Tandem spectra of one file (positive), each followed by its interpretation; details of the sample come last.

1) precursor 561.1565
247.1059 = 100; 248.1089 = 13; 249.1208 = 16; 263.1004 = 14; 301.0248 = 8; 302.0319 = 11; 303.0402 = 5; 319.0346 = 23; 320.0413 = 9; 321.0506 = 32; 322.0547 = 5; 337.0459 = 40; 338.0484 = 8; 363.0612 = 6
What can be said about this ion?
Not annotated. It comes off at 10.8 min.

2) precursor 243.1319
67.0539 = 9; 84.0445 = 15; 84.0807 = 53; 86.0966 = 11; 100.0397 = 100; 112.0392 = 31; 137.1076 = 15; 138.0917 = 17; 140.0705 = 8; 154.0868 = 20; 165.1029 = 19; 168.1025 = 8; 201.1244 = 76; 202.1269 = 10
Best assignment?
[M+H]+ of UNII-73HDP58ZFK (C11H18N2O4); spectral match. N1(CCCCCN(O)C(C)=O)C(=O)CCC1=O Ambiguous: CC(=O)N(O)CCCCCn1c(O)ccc1O fits too. Class: Organic acids and derivatives / Carboxylic acids and derivatives. It comes off at 10.8 min.
Fragment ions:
- 67.0539 C5H7+ (C6H12N2O4 lost)
- 84.0445 C4H6NO+ (C7H13NO3 lost)
- 84.0807 C5H10N+ (C6H9NO4 lost)
- 100.0397 C4H6NO2+ (C7H13NO2 lost)
- 112.0392 C5H6NO2+ (C6H13NO2 lost)
- 137.1076 C8H13N2+ (C3H6O4 lost)
- 138.0917 C8H12NO+ (C3H7NO3 lost)
- 140.0705 C7H10NO2+ (C4H9NO2 lost)
- 154.0868 C8H12NO2+ (C3H7NO2 lost)
- 165.1029 C9H13N2O+ (C2H6O3 lost)
- 168.1025 C9H14NO2+ (C2H5NO2 lost)
- 201.1244 C9H17N2O3+ (C2H2O lost)

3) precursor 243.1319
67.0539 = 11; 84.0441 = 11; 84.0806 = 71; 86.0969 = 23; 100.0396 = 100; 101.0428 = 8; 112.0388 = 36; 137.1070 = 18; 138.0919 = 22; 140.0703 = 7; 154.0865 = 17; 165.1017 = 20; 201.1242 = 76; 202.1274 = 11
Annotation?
C11H19N2O4+; most likely C11H18N2O4 as [M+H]+. No structure assigned. Class: Carboxylic acids and derivatives. It comes off at 10.9 min.
Ranked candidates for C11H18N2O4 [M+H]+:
- 15% UNII-73HDP58ZFK, CC(=O)N(O)CCCCCN1C(=O)CCC1=O
- 85% none of these
Fragment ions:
- 67.0539 C5H7+ (C6H12N2O4 lost)
- 84.0441 C4H6NO+ (C7H13NO3 lost)
- 84.0806 C5H10N+ (C6H9NO4 lost)
- 86.0969 C5H12N+ (C6H7NO4 lost)
- 100.0396 C4H6NO2+ (C7H13NO2 lost)
- 112.0388 C5H6NO2+ (C6H13NO2 lost)
- 137.1070 C8H13N2+ (C3H6O4 lost)
- 138.0919 C8H12NO+ (C3H7NO3 lost)
- 140.0703 C7H10NO2+ (C4H9NO2 lost)
- 154.0865 C8H12NO2+ (C3H7NO2 lost)
- 165.1017 C9H13N2O+ (C2H6O3 lost)
- 201.1242 C9H17N2O3+ (C2H2O lost)

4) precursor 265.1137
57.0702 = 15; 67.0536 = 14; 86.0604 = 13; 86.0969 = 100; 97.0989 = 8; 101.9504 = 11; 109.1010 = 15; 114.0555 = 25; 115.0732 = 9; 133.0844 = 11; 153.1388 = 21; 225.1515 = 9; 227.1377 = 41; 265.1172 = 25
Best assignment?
C11H18N2NaO4+; most likely C11H18N2O4 as [M+Na]+. No structure assigned. Class: Carboxylic acids and derivatives. Another ion of the same compound would help confirm this. It comes off at 10.9 min.
Fragment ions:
- 57.0702 C4H9+
- 67.0536 C5H7+ (C6H11N2NaO4 lost)
- 86.0604 C4H8NO+ (C7H10NNaO3 lost)
- 86.0969 C5H12N+ (C6H6NNaO4 lost)
- 109.1010 C8H13+ (C3H5N2NaO4 lost)
- 114.0555 C5H8NO2+ (C6H10NNaO2 lost)
- 153.1388 C9H17N2+ (C2HNaO4 lost)
- 265.1172 precursor

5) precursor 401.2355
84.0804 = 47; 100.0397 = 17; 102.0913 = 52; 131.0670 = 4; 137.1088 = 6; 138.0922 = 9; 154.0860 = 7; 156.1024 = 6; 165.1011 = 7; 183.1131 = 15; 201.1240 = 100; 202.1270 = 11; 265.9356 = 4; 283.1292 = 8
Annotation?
Composition C18H33N4O6+; not identified further. Class: Macrolactams. It comes off at 10.9 min.
Fragment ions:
- 84.0804 C5H10N+
- 100.0397 C4H6NO2+
- 102.0913 C5H12NO+
- 138.0922 C8H12NO+
- 154.0860 C8H12NO2+
- 156.1024 C8H14NO2+
- 183.1131 C9H15N2O2+
- 201.1240 C9H17N2O3+
- 283.1292 C13H19N2O5+ (C5H14N2O lost)

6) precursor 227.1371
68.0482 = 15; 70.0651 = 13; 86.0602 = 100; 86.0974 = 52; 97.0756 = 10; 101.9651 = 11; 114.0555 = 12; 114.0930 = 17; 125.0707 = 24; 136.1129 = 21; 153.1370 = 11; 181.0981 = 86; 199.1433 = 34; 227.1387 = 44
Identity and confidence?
C11H19N2O3+; most likely C11H18N2O3 as [M+H]+. No structure assigned. Class: Carboxylic acids and derivatives. It comes off at 10.9 min.
Ranked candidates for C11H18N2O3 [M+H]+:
- 16% cyclo(L-Leu-L-4-Hyp), CC(C)CC1NC(=O)C2CC(O)CN2C1=O
- 13% CCC(C)C1NC(=O)C2CC(O)CN2C1=O
- 10% CC(C)CC1NC(=O)C2C(O)CCN2C1=O
- 9% CCC(C)C1NC(=O)C2C(O)CCN2C1=O
- 5% CCC(C)C1NC(=O)C2CCC(O)N2C1=O
- 47% none of these
Fragment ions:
- 70.0651 C4H8N+ (C7H11NO3 lost)
- 86.0602 C4H8NO+ (C7H11NO2 lost)
- 86.0974 C5H12N+ (C6H7NO3 lost)
- 97.0756 C5H9N2+ (C6H10O3 lost)
- 114.0555 C5H8NO2+ (C6H11NO lost)
- 125.0707 C6H9N2O+ (C5H10O2 lost)
- 136.1129 C9H14N+ (C2H5NO3 lost)
- 181.0981 C9H13N2O2+ (C2H6O lost)
- 227.1387 precursor

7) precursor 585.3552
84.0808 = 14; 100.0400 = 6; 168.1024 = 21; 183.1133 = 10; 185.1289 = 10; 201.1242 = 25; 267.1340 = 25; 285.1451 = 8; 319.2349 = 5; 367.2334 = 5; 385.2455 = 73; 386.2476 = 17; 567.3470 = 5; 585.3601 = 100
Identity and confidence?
C27H48N6O8, seen as [M+H]+. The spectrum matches dehydroxynocardamine, O=C1CCC(=O)NCCCCCN(O)C(=O)CCC(=O)NCCCCCN(O)C(=O)CCC(=O)NCCCCCN1 (MSI level 2). (Phenylpropanoids and polyketides / Macrolactams). It comes off at 11.4 min.
Fragment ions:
- 84.0808 C5H10N+
- 100.0400 C4H6NO2+
- 168.1024 C9H14NO2+
- 183.1133 C9H15N2O2+
- 185.1289 C9H17N2O2+
- 201.1242 C9H17N2O3+
- 267.1340 C13H19N2O4+
- 319.2349 C14H31N4O4+
- 385.2455 C18H33N4O5+
- 585.3601 precursor

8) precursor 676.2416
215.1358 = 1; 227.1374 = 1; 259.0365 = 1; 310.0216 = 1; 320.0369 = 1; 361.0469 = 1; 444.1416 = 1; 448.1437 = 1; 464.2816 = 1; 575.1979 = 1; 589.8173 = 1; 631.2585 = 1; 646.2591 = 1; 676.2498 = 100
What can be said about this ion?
Unassigned. It comes off at 11.6 min.

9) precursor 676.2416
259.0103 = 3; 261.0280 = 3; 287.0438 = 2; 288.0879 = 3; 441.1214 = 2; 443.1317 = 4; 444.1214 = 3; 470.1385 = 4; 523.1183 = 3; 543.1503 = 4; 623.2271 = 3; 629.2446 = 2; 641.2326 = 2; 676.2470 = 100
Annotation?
No confident match or formula. It comes off at 11.7 min.

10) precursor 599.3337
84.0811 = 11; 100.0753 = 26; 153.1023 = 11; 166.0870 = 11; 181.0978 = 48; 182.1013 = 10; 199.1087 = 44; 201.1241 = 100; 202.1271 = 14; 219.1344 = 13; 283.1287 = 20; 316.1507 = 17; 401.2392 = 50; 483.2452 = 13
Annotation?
C27H47N6O9+; most likely C27H46N6O9 as [M+H]+. No structure assigned. Class: Macrolactams. It comes off at 12.3 min.
Ranked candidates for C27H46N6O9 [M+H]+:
- 15% O=C1CCC(=O)N(O)CCCCCNC(=O)CCC(=O)N(O)CCCCCNC(=O)CCC(=O)N(O)CCCC=CN1 (in silico)
- 85% none of these
Fragment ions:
- 84.0811 C5H10N+
- 100.0753 C5H10NO+
- 153.1023 C8H13N2O+
- 166.0870 C9H12NO2+
- 181.0978 C9H13N2O2+
- 199.1087 C9H15N2O3+
- 201.1241 C9H17N2O3+
- 219.1344 C9H19N2O4+
- 283.1287 C13H19N2O5+
- 316.1507 C13H22N3O6+
- 401.2392 C18H33N4O6+ (C9H14N2O3 lost)
- 483.2452 C22H35N4O8+ (C5H12N2O lost)

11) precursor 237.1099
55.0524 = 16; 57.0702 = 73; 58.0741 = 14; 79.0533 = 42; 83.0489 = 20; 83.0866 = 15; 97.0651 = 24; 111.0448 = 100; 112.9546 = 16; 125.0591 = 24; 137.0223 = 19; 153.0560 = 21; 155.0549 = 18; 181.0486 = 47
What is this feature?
Composition C13H17O4+; not identified further. It comes off at 12.9 min.
Ranked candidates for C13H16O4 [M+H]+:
- 18% COc1cc2c(cc1OC)C(=O)CC(C)(C)O2
- 5% 2-ethyl-5,7-dimethoxy-2,3-dihydrochromen-4-one, CCC1CC(=O)c2c(OC)cc(OC)cc2O1
- 77% none of these
Fragment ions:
- 57.0702 C4H9+ (C9H8O4 lost)
- 83.0489 C5H7O+ (C8H10O3 lost)
- 83.0866 C6H11+ (C7H6O4 lost)
- 97.0651 C6H9O+ (C7H8O3 lost)
- 111.0448 C6H7O2+ (C7H10O2 lost)
- 125.0591 C7H9O2+ (C6H8O2 lost)

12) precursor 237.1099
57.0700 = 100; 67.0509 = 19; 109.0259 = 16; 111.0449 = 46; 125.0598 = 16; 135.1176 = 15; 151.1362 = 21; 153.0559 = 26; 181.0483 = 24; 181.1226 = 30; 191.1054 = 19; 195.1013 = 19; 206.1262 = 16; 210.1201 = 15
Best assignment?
Composition C13H17O4+; not identified further. It comes off at 12.9 min.
Fragment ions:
- 57.0700 C4H9+ (C9H8O4 lost)
- 111.0449 C6H7O2+ (C7H10O2 lost)
- 125.0598 C7H9O2+ (C6H8O2 lost)
- 135.1176 C10H15+ (C3H2O4 lost)
- 181.1226 C11H17O2+ (C2O2 lost)
- 195.1013 C11H15O3+ (C2H2O lost)

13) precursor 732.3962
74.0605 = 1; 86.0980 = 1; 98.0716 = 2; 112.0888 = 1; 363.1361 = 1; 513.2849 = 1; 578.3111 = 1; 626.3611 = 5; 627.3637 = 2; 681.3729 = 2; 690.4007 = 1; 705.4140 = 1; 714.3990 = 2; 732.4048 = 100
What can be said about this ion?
Unassigned. It comes off at 13.8 min.

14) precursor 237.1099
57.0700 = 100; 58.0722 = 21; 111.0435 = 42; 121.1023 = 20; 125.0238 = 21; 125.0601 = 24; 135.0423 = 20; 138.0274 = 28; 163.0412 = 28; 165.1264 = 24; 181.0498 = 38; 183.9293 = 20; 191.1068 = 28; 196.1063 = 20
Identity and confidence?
Composition C13H17O4+; not identified further. It comes off at 14.2 min.
Fragment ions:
- 57.0700 C4H9+ (C9H8O4 lost)
- 111.0435 C6H7O2+ (C7H10O2 lost)
- 121.1023 C9H13+ (C4H4O4 lost)
- 125.0238 C6H5O3+ (C7H12O lost)
- 125.0601 C7H9O2+ (C6H8O2 lost)
- 181.0498 C9H9O4+ (C4H8 lost)
- 191.1068 C12H15O2+ (CH2O2 lost)

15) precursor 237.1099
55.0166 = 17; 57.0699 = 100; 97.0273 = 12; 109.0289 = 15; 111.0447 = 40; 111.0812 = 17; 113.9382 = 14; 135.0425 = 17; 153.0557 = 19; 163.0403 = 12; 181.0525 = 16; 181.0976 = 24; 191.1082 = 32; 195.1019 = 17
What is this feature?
Composition C13H17O4+; not identified further. It comes off at 14.4 min.
Fragment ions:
- 57.0699 C4H9+ (C9H8O4 lost)
- 109.0289 C6H5O2+ (C7H12O2 lost)
- 111.0447 C6H7O2+ (C7H10O2 lost)
- 111.0812 C7H11O+ (C6H6O3 lost)
- 153.0557 C8H9O3+ (C5H8O lost)
- 195.1019 C11H15O3+ (C2H2O lost)

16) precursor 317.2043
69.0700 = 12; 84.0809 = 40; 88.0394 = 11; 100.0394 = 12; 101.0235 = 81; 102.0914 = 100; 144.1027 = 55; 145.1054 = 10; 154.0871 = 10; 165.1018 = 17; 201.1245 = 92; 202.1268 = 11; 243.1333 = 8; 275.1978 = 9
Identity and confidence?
C15H29N2O5+; most likely C15H28N2O5 as [M+H]+. No structure assigned. Class: Fatty Acyls. It comes off at 15.2 min.
Fragment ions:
- 69.0700 C5H9+
- 84.0809 C5H10N+
- 88.0394 C3H6NO2+
- 100.0394 C4H6NO2+
- 101.0235 C4H5O3+
- 102.0914 C5H12NO+
- 144.1027 C7H14NO2+ (C8H15NO3 lost)
- 154.0871 C8H12NO2+ (C7H17NO3 lost)
- 165.1018 C9H13N2O+ (C6H16O4 lost)
- 201.1245 C9H17N2O3+ (C6H12O2 lost)
- 243.1333 C11H19N2O4+ (C4H10O lost)
- 275.1978 C13H27N2O4+ (C2H2O lost)

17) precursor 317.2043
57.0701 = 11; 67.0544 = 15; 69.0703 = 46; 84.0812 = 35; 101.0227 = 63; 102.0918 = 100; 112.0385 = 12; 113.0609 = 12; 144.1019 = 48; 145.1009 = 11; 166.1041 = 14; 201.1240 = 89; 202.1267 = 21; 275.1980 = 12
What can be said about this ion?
C15H29N2O5+; most likely C15H28N2O5 as [M+H]+. No structure assigned. Class: Fatty Acyls. It comes off at 15.3 min.
Fragment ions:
- 57.0701 C4H9+
- 67.0544 C5H7+
- 69.0703 C5H9+
- 84.0812 C5H10N+
- 101.0227 C4H5O3+
- 102.0918 C5H12NO+
- 112.0385 C5H6NO2+
- 144.1019 C7H14NO2+ (C8H15NO3 lost)
- 145.1009 C11H13+ (C4H16N2O5 lost)
- 201.1240 C9H17N2O3+ (C6H12O2 lost)
- 275.1980 C13H27N2O4+ (C2H2O lost)

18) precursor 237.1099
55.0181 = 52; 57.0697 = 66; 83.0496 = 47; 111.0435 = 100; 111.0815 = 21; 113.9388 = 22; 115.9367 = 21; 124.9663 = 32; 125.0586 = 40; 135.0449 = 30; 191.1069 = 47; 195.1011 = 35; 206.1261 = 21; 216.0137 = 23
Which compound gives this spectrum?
Composition C13H17O4+; not identified further. It comes off at 15.7 min.
Fragment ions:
- 55.0181 C3H3O+ (C10H14O3 lost)
- 57.0697 C4H9+ (C9H8O4 lost)
- 83.0496 C5H7O+ (C8H10O3 lost)
- 111.0435 C6H7O2+ (C7H10O2 lost)
- 111.0815 C7H11O+ (C6H6O3 lost)
- 135.0449 C8H7O2+ (C5H10O2 lost)
- 191.1069 C12H15O2+ (CH2O2 lost)
- 195.1011 C11H15O3+ (C2H2O lost)

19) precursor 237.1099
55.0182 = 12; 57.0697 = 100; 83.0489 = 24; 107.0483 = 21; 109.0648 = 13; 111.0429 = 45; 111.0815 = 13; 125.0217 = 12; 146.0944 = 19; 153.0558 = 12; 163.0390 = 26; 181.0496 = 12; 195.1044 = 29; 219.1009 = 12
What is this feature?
Composition C13H17O4+; not identified further. It comes off at 16.7 min.
Fragment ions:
- 55.0182 C3H3O+ (C10H14O3 lost)
- 57.0697 C4H9+ (C9H8O4 lost)
- 83.0489 C5H7O+ (C8H10O3 lost)
- 109.0648 C7H9O+ (C6H8O3 lost)
- 111.0815 C7H11O+ (C6H6O3 lost)
- 153.0558 C8H9O3+ (C5H8O lost)
- 163.0390 C9H7O3+ (C4H10O lost)
- 181.0496 C9H9O4+ (C4H8 lost)
- 219.1009 C13H15O3+ (H2O lost)

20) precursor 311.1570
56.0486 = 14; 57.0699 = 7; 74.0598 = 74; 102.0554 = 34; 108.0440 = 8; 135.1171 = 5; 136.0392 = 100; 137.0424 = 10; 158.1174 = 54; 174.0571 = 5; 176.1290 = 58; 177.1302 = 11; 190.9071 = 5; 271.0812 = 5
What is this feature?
C15H23N2O5+; most likely C15H22N2O5 as [M+H]+. No structure assigned. It comes off at 17.0 min.
Fragment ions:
- 56.0486 C3H6N+
- 57.0699 C4H9+
- 74.0598 C3H8NO+
- 102.0554 C4H8NO2+
- 108.0440 C6H6NO+
- 135.1171 C10H15+ (C5H8N2O5 lost)
- 136.0392 C7H6NO2+ (C8H17NO3 lost)
- 158.1174 C8H16NO2+ (C7H7NO3 lost)
- 176.1290 C8H18NO3+ (C7H5NO2 lost)

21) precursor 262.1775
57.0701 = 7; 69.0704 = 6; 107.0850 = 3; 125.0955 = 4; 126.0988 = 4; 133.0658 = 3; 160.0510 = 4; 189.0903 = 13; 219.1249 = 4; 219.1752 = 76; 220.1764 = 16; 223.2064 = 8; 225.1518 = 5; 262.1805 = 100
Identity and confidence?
Composition C16H24NO2+; not identified further. It comes off at 17.1 min.
Fragment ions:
- 57.0701 C4H9+
- 69.0704 C5H9+ (C11H15NO2 lost)
- 107.0850 C8H11+ (C8H13NO2 lost)
- 125.0955 C8H13O+ (C8H11NO lost)
- 133.0658 C9H9O+ (C7H15NO lost)
- 219.1752 C15H23O+ (HNCO lost)
- 262.1805 precursor

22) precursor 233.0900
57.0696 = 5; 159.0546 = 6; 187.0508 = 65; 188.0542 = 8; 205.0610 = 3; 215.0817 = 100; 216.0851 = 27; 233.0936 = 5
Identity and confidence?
Putatively nalidixic acid (C12H12N2O3, [M+H]+): CCn1cc(C(=O)O)c(=O)c2ccc(C)nc21. (Diazanaphthalenes). It comes off at 17.3 min.
Fragment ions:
- 159.0546 C9H7N2O+ (C3H6O2 lost)
- 187.0508 C10H7N2O2+ (C2H6O lost)
- 205.0610 C10H9N2O3+ (C2H4 lost)
- 215.0817 C12H11N2O2+ (H2O lost)
- 233.0936 precursor

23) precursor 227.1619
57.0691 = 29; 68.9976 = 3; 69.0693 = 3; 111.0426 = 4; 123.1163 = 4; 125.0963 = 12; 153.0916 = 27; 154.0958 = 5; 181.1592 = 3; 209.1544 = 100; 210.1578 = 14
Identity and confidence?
Composition C13H23O3+; not identified further. It comes off at 17.5 min.
Fragment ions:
- 57.0691 C4H9+ (C9H14O3 lost)
- 125.0963 C8H13O+ (C5H10O2 lost)
- 153.0916 C9H13O2+ (C4H10O lost)
- 209.1544 C13H21O2+ (H2O lost)

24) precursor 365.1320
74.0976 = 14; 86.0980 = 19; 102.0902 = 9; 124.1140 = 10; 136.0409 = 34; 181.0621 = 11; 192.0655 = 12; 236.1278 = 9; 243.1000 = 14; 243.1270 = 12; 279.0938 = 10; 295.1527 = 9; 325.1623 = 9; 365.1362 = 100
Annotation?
No confident match or formula. It comes off at 19.7 min.

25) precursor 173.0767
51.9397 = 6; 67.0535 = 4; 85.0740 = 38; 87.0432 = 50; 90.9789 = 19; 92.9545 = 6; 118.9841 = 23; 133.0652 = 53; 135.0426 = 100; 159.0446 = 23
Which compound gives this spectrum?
Not annotated. It comes off at 19.8 min.

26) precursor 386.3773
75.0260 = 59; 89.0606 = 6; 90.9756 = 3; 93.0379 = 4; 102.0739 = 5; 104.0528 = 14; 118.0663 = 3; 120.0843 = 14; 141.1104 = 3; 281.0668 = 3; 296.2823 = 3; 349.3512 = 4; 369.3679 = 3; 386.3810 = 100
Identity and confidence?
Unassigned. It comes off at 20.0 min.

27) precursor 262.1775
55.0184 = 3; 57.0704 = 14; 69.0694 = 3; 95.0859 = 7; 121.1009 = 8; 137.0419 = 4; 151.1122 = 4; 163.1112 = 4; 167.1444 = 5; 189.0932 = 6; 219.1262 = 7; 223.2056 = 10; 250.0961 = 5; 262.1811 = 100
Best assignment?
Composition C16H24NO2+; not identified further. It comes off at 20.2 min.
Fragment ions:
- 55.0184 C3H3O+
- 57.0704 C4H9+
- 69.0694 C5H9+ (C11H15NO2 lost)
- 95.0859 C7H11+ (C9H13NO2 lost)
- 121.1009 C9H13+ (C7H11NO2 lost)
- 151.1122 C10H15O+ (C6H9NO lost)
- 163.1112 C11H15O+ (C5H9NO lost)
- 219.1262 C13H17NO2+•
- 262.1811 precursor

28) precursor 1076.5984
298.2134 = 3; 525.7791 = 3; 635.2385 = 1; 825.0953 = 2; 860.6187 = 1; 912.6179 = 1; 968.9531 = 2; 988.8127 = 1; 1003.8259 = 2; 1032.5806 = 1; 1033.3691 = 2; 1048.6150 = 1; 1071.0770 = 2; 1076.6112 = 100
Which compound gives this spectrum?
No confident match or formula. It comes off at 20.9 min.

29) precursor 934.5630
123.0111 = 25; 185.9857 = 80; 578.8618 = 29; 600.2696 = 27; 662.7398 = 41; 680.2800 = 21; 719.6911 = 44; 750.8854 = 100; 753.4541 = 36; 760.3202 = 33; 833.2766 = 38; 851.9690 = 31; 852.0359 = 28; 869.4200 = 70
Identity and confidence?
Unknown. It comes off at 21.8 min.

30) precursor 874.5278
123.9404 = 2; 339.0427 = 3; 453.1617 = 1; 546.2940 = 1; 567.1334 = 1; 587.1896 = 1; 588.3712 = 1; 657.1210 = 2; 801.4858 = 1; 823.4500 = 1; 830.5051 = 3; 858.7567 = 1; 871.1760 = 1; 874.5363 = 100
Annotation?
Unknown. It comes off at 22.0 min.

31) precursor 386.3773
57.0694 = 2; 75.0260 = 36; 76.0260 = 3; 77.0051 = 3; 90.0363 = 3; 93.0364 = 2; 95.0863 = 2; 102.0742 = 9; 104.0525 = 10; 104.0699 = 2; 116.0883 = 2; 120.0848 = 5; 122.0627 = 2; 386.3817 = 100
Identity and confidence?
Unassigned. It comes off at 22.3 min.

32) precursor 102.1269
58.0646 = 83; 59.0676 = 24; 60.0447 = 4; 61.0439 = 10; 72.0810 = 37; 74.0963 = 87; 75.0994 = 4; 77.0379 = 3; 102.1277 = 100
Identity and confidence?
C6H16N+; most likely C6H15N as [M+H]+. No structure assigned. Class: Organonitrogen compounds. It comes off at 22.9 min.
Ranked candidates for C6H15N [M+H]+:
- 54% Triethylamine, CCN(CC)CC
- 46% none of these
Fragment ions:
- 58.0646 C3H8N+ (C3H8 lost)
- 72.0810 C4H10N+ (C2H6 lost)
- 74.0963 C4H12N+ (C2H4 lost)
- 102.1277 precursor

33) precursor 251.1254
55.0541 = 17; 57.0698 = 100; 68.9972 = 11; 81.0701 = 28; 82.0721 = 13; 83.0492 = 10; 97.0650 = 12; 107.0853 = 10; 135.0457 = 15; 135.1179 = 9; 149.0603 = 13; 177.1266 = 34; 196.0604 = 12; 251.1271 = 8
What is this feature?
C14H19O4+; most likely C14H18O4 as [M+H]+. No structure assigned. It comes off at 23.0 min.
Ranked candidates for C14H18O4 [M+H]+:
- 9% 3,6-ditert-butylfuro[3,2-b]furan-2,5-dione, CC(C)(C)C1=C2OC(=O)C(C(C)(C)C)=C2OC1=O
- 7% 1,4-ditert-butylfuro[3,4-c]furan-3,6-dione, CC(C)(C)C1=C2C(=O)OC(C(C)(C)C)=C2C(=O)O1
- 6% C=CC1(C)COC(=O)C12OC(C(C)CC)=CC2=O
- 78% none of these
Fragment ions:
- 55.0541 C4H7+ (C10H12O4 lost)
- 57.0698 C4H9+ (C10H10O4 lost)
- 68.9972 C3HO2+ (C11H18O2 lost)
- 81.0701 C6H9+ (C8H10O4 lost)
- 83.0492 C5H7O+ (C9H12O3 lost)
- 97.0650 C6H9O+ (C8H10O3 lost)
- 107.0853 C8H11+ (C6H8O4 lost)
- 135.1179 C10H15+ (C4H4O4 lost)
- 149.0603 C9H9O2+ (C5H10O2 lost)
- 251.1271 precursor

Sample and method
Organism or sample type: Streptomyces sp.
Preparation in this study: Extracts of broth and mycelium from cultures in medium A and GYM, some with XAD resin; Agilent 6550 Q-TOF LC-MS; data converted to mzXML.
Study design: An endophytic Streptomyces strain from Citrus was cultured in two media and analysed by LC-MS for molecular networking. Culture broth (Meio) and mycelium (Micelio) extracts, some with XAD resin, were compared.
Strain: CBMAI 2043
Material: culture broth
Data set: Endophytic Streptomyces sp. CBMAI 2043
MassIVE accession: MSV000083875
